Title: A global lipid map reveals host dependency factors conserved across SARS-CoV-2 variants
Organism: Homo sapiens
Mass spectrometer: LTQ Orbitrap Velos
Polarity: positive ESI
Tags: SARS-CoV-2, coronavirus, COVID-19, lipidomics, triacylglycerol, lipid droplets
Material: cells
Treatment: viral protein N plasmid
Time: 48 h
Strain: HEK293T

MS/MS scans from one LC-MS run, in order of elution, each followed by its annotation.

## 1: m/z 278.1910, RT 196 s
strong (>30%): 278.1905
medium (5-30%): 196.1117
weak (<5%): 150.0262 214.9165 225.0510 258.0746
Ion formula C20H24N+; adduct and structure open. (p = 0.96).
Peaks: m/z 278.1905 C20H24N+ precursor | m/z 196.1117 C14H14N+

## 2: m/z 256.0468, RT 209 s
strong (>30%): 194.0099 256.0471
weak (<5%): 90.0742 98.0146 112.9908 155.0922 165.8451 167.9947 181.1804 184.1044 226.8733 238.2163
Likely formula C11H13NO2S2 ([M+H]+, ion C11H14NO2S2+). (p = 0.98).
Peaks: m/z 256.0471 C11H14NO2S2+ precursor | m/z 194.0099 C9H8NS2+
Candidates for C11H13NO2S2 [M+H]+, with the chance of each: 0.48 2-[2-(1,3-benzothiazol-2-ylsulfanyl)ethoxy]ethanol, OCCOCCSc1nc2ccccc2s1 | 0.52 other

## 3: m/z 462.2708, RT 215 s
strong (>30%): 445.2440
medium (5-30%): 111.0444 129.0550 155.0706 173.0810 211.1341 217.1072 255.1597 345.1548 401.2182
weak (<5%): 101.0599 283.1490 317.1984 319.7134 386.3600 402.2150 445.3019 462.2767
Likely formula C22H36O9 ([M+NH4]+, ion C22H40NO9+). (p = 0.82).
Peaks: m/z 445.2440 C22H37O9+ | m/z 401.2182 C20H33O8+ | m/z 345.1548 C16H25O8+ | m/z 255.1597 C14H23O4+ | m/z 217.1072 C10H17O5+ | m/z 211.1341 C12H19O3+ | m/z 173.0810 C8H13O4+ | m/z 155.0706 C8H11O3+ | m/z 129.0550 C6H9O3+ | m/z 111.0444 C6H7O2+

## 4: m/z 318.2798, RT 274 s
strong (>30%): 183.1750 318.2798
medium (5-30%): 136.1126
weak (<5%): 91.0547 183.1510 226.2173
Ion formula C21H36NO+; adduct and structure open. Likely class: Benzene and substituted derivatives. (p = 0.99).
Peaks: m/z 318.2798 C21H36NO+ precursor | m/z 183.1750 C12H23O+ | m/z 136.1126 C9H14N+

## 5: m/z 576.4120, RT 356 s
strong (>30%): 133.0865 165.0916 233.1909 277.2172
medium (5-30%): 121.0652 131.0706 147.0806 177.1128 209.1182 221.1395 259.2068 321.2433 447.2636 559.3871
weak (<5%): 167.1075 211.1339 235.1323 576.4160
Ion formula C30H58NO9+; adduct and structure open. (p = 1.00).
Peaks: m/z 576.4160 C30H58NO9+ precursor | m/z 559.3871 C30H55O9+ | m/z 277.2172 C18H29O2+ | m/z 259.2068 C18H27O+ | m/z 233.1909 C16H25O+ | m/z 221.1395 C10H21O5+ | m/z 209.1182 C12H17O3+ | m/z 177.1128 C8H17O4+ | m/z 167.1075 C10H15O2+ | m/z 165.0916 C10H13O2+ | m/z 147.0806 C10H11O+ | m/z 133.0865 C6H13O3+ | m/z 131.0706 C6H11O3+ | m/z 121.0652 C8H9O+

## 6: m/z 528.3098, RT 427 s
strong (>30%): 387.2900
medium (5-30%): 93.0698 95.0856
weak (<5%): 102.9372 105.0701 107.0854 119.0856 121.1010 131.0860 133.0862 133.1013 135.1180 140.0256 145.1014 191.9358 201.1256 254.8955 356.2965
Lipid: LPE 22:5 (C27H46NO7P, [M+H]+). Double-bond position and branching are not determined.
Peaks: m/z 387.2900 C25H39O3+ | m/z 133.1013 C10H13+ | m/z 95.0856 C7H11+ | m/z 93.0698 C7H9+

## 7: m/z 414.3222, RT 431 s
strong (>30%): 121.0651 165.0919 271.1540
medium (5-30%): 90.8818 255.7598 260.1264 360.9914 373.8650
Ion formula C23H44NO5+; adduct and structure open. (p = 0.93).
Peaks: m/z 271.1540 C14H23O5+ | m/z 165.0919 C10H13O2+ | m/z 121.0651 C8H9O+

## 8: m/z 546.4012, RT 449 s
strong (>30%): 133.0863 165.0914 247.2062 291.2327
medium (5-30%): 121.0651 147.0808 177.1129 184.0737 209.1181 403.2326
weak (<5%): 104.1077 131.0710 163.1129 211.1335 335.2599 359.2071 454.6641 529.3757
Ion formula C29H56NO8+; adduct and structure open. (p = 1.00).
Peaks: m/z 529.3757 C29H53O8+ | m/z 403.2326 C20H35O8+ | m/z 291.2327 C19H31O2+ | m/z 247.2062 C17H27O+ | m/z 209.1181 C12H17O3+ | m/z 184.0737 C9H12O4+• | m/z 165.0914 C10H13O2+ | m/z 147.0808 C10H11O+ | m/z 131.0710 C6H11O3+ | m/z 121.0651 C8H9O+

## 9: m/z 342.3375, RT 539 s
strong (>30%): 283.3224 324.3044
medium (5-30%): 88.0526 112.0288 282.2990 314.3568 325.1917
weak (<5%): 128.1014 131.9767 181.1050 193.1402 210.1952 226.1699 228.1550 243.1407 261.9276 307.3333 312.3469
Ion formula C21H44NO2+; adduct and structure open. (p = 0.92)

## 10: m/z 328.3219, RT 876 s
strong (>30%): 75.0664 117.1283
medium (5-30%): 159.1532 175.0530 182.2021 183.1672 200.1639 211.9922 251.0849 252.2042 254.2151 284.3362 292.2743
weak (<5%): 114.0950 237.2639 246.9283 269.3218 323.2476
Ion formula C20H42NO2+; adduct and structure open. (p = 0.98).
Peaks: m/z 269.3218 C19H41+ | m/z 117.1283 C7H17O+

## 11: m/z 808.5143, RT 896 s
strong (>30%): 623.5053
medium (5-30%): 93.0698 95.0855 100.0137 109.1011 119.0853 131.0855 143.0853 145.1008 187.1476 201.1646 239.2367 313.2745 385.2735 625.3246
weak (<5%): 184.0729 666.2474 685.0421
PS 38:6, C44H74NO10P, [M+H]+; phosphatidylserine by its class-specific fragments.
Peaks: m/z 623.5053 C41H67O4+ | m/z 313.2745 C19H37O3+ | m/z 239.2367 C16H31O+ | m/z 201.1646 C15H21+ | m/z 145.1008 C11H13+ | m/z 143.0853 C11H11+ | m/z 131.0855 C10H11+ | m/z 119.0853 C9H11+ | m/z 109.1011 C8H13+ | m/z 95.0855 C7H11+ | m/z 93.0698 C7H9+

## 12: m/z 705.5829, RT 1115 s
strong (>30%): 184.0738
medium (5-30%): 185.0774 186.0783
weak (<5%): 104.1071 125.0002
No confident match or formula.
